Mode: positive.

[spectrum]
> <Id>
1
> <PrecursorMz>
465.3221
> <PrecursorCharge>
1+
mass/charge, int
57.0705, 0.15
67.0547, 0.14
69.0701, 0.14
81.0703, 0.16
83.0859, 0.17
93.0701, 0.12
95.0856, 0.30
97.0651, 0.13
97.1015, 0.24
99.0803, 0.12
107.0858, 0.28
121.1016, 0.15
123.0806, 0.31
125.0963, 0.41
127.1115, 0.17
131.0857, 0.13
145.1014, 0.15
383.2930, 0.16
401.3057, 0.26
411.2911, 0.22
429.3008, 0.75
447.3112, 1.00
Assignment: Ion formula C27H45O6+; adduct and structure open. (p = 0.99). Observed at 307 s.
Peaks: 57.0705: C4H9+; 67.0547: C5H7+; 69.0701: C5H9+; 81.0703: C6H9+; 83.0859: C6H11+; 93.0701: C7H9+; 95.0856: C7H11+; 97.0651: C6H9O+; 97.1015: C7H13+; 99.0803: C6H11O+; 107.0858: C8H11+; 121.1016: C9H13+; 123.0806: C8H11O+; 125.0963: C8H13O+; 127.1115: C8H15O+; 131.0857: C10H11+; 145.1014: C11H13+; 401.3057: C26H41O3+ (loss of CH2O2 + H2O); 429.3008: C27H41O4+ (loss of 2 H2O); 447.3112: C27H43O5+ (loss of H2O)

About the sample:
Sample origin: Homo sapiens
Instrument: Q Exactive
This injection: time: day 34; material: saliva swab; clinical group: Staphylococcus aureus device infection; method: C18 reverse phase, positive ESI, Q Exactive; extract: methanol-water (4:1); treatment: bacteriophage therapy with antibiotics
Study: Bacteriophage
Tags: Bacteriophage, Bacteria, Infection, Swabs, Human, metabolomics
